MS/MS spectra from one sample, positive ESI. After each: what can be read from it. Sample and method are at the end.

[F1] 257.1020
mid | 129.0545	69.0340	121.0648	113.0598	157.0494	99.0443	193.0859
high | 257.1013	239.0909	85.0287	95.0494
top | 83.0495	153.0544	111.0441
Composition C12H17O6+; not identified further. Another ion of the same compound would help confirm this. Eluted at 507 s.

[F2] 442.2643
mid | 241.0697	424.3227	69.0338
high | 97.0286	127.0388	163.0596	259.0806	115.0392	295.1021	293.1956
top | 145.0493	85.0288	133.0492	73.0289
2-octoxy-6-[[(2S,3R,4S,5R)-3,4,5-trihydroxyoxan-2-yl]oxymethyl]oxane-3,4,5-triol, C19H36O10, [M+NH4]+, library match (level 2). SMILES CCCCCCCCOC1OC(COC2OCC(O)C(O)C2O)C(O)C(O)C1O No standard was run, so an isomer is possible. Belongs to Lipids and lipid-like molecules / Fatty Acyls. Eluted at 551 s.

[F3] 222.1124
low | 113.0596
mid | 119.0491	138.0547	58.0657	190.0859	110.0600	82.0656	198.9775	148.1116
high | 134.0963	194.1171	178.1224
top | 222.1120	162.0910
Fragments: 162.0910 C10H12NO+, 134.0963 C9H12N+. Composition C12H16NO3+; not identified further. Eluted at 525 s.
Chance of each structure for C12H17NO4 [M+H-H2O]+: CCC1C(C(=O)O)=C(C)NC(C)=C1C(=O)OC (10%); other (90%)

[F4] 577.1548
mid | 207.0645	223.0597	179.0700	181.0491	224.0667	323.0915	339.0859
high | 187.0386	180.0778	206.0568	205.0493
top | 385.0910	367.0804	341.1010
C27H29O14+; most likely C27H28O14 as [M+H]+. No structure assigned. Likely class: Organooxygen compounds. Eluted at 453 s.

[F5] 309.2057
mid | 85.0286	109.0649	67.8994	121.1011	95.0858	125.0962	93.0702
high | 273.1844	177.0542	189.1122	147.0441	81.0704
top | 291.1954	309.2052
Composition C18H29O4+; not identified further. Eluted at 533 s.

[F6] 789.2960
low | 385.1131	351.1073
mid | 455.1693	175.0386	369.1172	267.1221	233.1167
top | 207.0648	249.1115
C39H49O17+; most likely C39H48O17 as [M+H]+. No structure assigned. Eluted at 529 s.
Chance of each structure for C39H48O17 [M+H]+: COc1cc(C=CC(=O)OCC2OC(OCC3C(CO)Cc4cc(OC)c(O)c(OC)c4C3c3cc(OC)c(O)c(OC)c3)C(O)C(O)C2O)cc(OC)c1O (48%); COc1cc(C=CC(=O)OCC2OC(OCC3C(Cc4cc(OC)c(O)c(OC)c4)COC3c3cc(OC)c(O)c(OC)c3)C(O)C(O)C2O)cc(OC)c1O (6%); COc1cc(C=CC(=O)OCC2OC(OCC3C(OC)Cc4cc(OC)c(O)c(OC)c4C3c3cc(OC)c(O)c(OC)c3)C(O)C(O)C2O)cc(OC)c1O (6%); other (40%)

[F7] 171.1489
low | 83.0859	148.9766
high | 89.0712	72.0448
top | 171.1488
C9H19N2O+; most likely C9H18N2O as [M+H]+. No structure assigned. Eluted at 501 s.
Chance of each structure for C9H18N2O [M+H]+: 3-Cyclohexyl-1,1-dimethylurea, CN(C)C(=O)NC1CCCCC1 (28%); other (72%)

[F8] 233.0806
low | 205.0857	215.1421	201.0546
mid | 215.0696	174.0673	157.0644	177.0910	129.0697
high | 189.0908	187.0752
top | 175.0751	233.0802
Assigned ions: 215.0696 C13H11O3+, 189.0908 C12H13O2+, 187.0752 C12H11O2+, 175.0751 C11H11O2+. C13H13O4+; most likely C13H12O4 as [M+H]+. No structure assigned. Eluted at 470 s.

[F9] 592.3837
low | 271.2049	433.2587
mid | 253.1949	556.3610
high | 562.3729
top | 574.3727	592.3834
Composition C33H54NO8+; not identified further. Likely class: Steroids and steroid derivatives. Eluted at 479 s.

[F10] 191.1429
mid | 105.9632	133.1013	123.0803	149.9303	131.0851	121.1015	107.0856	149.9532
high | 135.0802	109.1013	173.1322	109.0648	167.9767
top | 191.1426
Composition C13H19O+; not identified further. Eluted at 557 s.

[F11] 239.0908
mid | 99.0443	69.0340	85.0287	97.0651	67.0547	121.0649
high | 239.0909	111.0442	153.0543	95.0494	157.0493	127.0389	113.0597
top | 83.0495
Composition C12H15O5+; not identified further. Eluted at 507 s.

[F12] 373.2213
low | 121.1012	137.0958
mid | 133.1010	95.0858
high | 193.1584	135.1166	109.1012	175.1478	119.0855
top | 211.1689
Composition C19H33O7+; not identified further. Likely class: Fatty Acyls. Eluted at 440 s.

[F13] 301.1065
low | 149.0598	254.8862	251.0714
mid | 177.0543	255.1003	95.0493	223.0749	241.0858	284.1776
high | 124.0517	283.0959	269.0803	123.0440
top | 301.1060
Fragment formulas: 283.0959 C17H15O4+, 269.0803 C16H13O4+, 123.0440 C7H7O2+. C17H17O5+; most likely C17H16O5 as [M+H]+. No structure assigned. Eluted at 553 s.
Chance of each structure for C17H16O5 [M+H]+: COc1cc(C=C(C=O)Oc2ccccc2OC)ccc1O (42%); 2,3-bis(4-hydroxy-3-methoxyphenyl)prop-2-enal, COc1cc(C=C(C=O)c2ccc(O)c(OC)c2)ccc1O (3%); other (55%)

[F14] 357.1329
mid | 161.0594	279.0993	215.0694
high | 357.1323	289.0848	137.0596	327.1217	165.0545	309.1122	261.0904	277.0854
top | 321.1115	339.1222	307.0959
Fragment formulas: 339.1222 C20H19O5+, 321.1115 C20H17O4+, 307.0959 C19H15O4+. Composition C20H21O6+; not identified further. Eluted at 558 s.

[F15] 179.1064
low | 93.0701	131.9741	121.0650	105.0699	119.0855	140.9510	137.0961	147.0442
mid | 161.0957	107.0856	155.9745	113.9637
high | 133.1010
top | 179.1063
Peaks explained: 161.0957 C11H13O+, 133.1010 C10H13+. Composition C11H15O2+; not identified further. Eluted at 440 s.

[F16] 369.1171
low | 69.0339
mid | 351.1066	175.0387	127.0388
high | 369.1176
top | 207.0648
Assigned ions: 351.1066 C17H19O8+, 207.0648 C11H11O4+, 175.0387 C10H7O3+. Composition C17H21O9+; not identified further. Likely class: Cinnamic acids and derivatives. Eluted at 502 s.

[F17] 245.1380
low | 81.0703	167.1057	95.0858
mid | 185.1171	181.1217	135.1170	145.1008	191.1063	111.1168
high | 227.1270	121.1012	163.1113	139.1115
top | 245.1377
C12H21O5+; most likely C12H20O5 as [M+H]+. No structure assigned. Eluted at 479 s.
Chance of each structure for C12H20O5 [M+H]+: Pandangolide 1a, CC1CCCCCC(O)C(=O)C(O)CC(=O)O1 (9%); 6-[5-(carboxymethyl)oxolan-2-yl]hexanoic acid, O=C(O)CCCCCC1CCC(CC(=O)O)O1 (5%); O=C(O)CCCCCCCC1OC(=O)CC1O (3%); other (83%)

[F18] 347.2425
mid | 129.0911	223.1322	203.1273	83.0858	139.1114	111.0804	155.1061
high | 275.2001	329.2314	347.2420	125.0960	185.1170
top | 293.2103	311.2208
C18H35O6+; most likely C18H34O6 as [M+H]+. No structure assigned. Eluted at 525 s.

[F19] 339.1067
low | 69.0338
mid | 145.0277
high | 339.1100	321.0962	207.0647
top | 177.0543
Main product ions: 321.0962 C16H17O7+, 207.0647 C11H11O4+, 177.0543 C10H9O3+, 145.0277 C9H5O2+. Composition C16H19O8+; not identified further. Eluted at 464 s.

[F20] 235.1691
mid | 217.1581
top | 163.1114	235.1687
Composition C15H23O2+; not identified further. Eluted at 549 s.

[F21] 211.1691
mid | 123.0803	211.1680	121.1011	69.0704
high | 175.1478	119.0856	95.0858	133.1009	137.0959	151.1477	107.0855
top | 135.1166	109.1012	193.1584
Main product ions: 193.1584 C13H21O+, 175.1478 C13H19+, 135.1166 C10H15+, 133.1009 C10H13+, 109.1012 C8H13+, 95.0858 C7H11+. Composition C13H23O2+; not identified further. Eluted at 557 s.

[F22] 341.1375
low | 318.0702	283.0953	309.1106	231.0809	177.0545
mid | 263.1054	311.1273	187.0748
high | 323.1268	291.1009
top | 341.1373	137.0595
Composition C20H21O5+; not identified further. Eluted at 481 s.
Chance of each structure for C20H22O6 [M+H-H2O]+: pinoresinol, COc1cc(C2OCC3C(c4ccc(O)c(OC)c4)OCC23)ccc1O (35%); Dehydrodiconiferyl alcohol, COc1cc(C2Oc3c(OC)cc(C=CCO)cc3C2CO)ccc1O (3%); other (62%)

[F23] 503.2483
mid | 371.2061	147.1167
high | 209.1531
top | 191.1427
C24H39O11+; most likely C24H38O11 as [M+H]+. No structure assigned. Likely class: Fatty Acyls. Eluted at 454 s.
Chance of each structure for C24H38O11 [M+H]+: CC1=C(C=CC(C)OC2OC(COC3OCC(O)C(O)C3O)C(O)C(O)C2O)C(C)(C)CC(=O)C1 (20%); CC1=C(C=CC(C)OC2OC(CO)C(O)C(O)C2OC2OCC(O)(CO)C2O)C(C)(C)CC(=O)C1 (6%); CC1=CC(=O)CC(C)(C)C1C=CC(C)OC1OC(COC2OC(CO)C(O)C2O)C(O)C(O)C1O (3%); other (71%)

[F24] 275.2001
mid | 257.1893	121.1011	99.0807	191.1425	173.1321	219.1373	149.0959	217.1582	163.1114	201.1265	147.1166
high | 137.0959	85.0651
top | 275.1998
Composition C18H27O2+; not identified further. Eluted at 546 s.

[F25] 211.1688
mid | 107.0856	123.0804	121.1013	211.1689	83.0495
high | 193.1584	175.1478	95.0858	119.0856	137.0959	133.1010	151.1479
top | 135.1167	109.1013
Composition C13H23O2+; not identified further. May be an in-source fragment. Eluted at 442 s.

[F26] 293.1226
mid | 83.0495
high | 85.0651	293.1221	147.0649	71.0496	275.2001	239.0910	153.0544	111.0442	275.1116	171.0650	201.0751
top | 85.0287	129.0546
Composition C12H21O8+; not identified further. Eluted at 465 s.

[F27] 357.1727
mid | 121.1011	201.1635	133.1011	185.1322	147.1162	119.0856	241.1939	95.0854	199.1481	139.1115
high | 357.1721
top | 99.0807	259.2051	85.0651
Fragment formulas: 259.2051 C18H27O+, 121.1011 C9H13+, 99.0807 C6H11O+, 85.0651 C5H9O+. Ion formula probably C18H29O5S+. Eluted at 536 s.

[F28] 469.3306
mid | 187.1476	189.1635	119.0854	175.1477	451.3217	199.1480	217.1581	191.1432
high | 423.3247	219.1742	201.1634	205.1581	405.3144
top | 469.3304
Composition C30H45O4+; not identified further. Likely class: Prenol lipids. Eluted at 545 s.

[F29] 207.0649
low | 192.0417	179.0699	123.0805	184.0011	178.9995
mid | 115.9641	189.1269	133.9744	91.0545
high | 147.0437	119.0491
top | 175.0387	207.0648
Assigned ions: 175.0387 C10H7O3+, 147.0437 C9H7O2+. Composition C11H11O4+; not identified further. Likely class: Cinnamic acids and derivatives. Eluted at 462 s.

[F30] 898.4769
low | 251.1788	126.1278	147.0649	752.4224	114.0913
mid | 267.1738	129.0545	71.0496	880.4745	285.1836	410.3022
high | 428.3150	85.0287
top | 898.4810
Peaks explained: 428.3150 C27H42NO3+, 85.0287 C4H5O2+. C45H72NO17+; most likely C45H71NO17 as [M+H]+. No structure assigned. Likely class: Steroids and steroid derivatives. Eluted at 490 s.
Chance of each structure for C45H71NO17 [M+H]+: CC1CCC2(NC1)OC1CC3C4C(=O)C=C5CC(OC6OC(CO)C(O)C(OC7OC(CO)C(O)C(O)C7O)C6OC6OC(C)C(O)C(O)C6O)CCC5(C)C4CCC3(C)C1C2C (in silico) (15%); other (85%)

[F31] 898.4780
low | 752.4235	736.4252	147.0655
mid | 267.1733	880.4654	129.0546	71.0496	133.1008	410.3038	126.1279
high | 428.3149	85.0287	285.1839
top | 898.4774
C45H72NO17+; most likely C45H71NO17 as [M+H]+. No structure assigned. Likely class: Steroids and steroid derivatives. Eluted at 456 s.
Chance of each structure for C45H71NO17 [M+H]+: CC1CCC2(NC1)OC1CC3C4C(=O)C=C5CC(OC6OC(CO)C(O)C(OC7OC(CO)C(O)C(O)C7O)C6OC6OC(C)C(O)C(O)C6O)CCC5(C)C4CCC3(C)C1C2C (in silico) (15%); other (85%)

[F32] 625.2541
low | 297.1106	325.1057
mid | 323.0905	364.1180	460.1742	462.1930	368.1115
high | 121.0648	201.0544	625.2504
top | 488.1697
Assigned ions: 488.1697 C28H26NO7+, 121.0648 C8H9O+. C36H37N2O8+; most likely C36H36N2O8 as [M+H]+. No structure assigned. Eluted at 558 s.
Chance of each structure for C36H36N2O8 [M+H]+: Cannabisin D, COc1cc(C2c3cc(O)c(OC)cc3C=C(C(=O)NCCc3ccc(O)cc3)C2C(=O)NCCc2ccc(O)cc2)ccc1O (10%); Grossamide or its isomer, COc1cc(C2Oc3c(OC)cc(C=CC(=O)NCCc4ccc(O)cc4)cc3C2C(=O)NCCc2ccc(O)cc2)ccc1O (9%); Heliotropamide, COc1cc(C=C2C(=O)N(CCc3ccc(O)cc3)C(c3ccc(O)c(OC)c3)C2C(=O)NCCc2ccc(O)cc2)ccc1O (5%); COc1cc(C=C(C(=O)NCCc2ccc(O)cc2)C(=Cc2ccc(O)c(OC)c2)C(=O)NCCc2ccc(O)cc2)ccc1O (5%); COc1cc(C2c3cc(O)c(OC)cc3C(=CC(=O)NCCc3ccc(O)cc3)C2C(=O)NCCc2ccc(O)cc2)ccc1O (5%); other (66%)

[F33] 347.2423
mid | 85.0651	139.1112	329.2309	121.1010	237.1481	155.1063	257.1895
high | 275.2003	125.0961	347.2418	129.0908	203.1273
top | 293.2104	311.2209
C18H35O6+; most likely C18H34O6 as [M+H]+. No structure assigned. Eluted at 491 s.

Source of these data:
Sample origin: Solanum swartzianum
Acquired on: Q Exactive Plus
Preparation in this study: Herbarium plant material extracted; LC-MS/MS on Q Exactive Plus in positive mode.
Study design: Herbarium leaf specimens from 15 Solanum species were profiled by untargeted LC-MS/MS. The design is a survey of species chemistry, with no treatment groups.
Material: herbarium plant specimen
Method: positive mode, Q Exactive Plus
Title: RFA Herbarium Solanum samples 2018
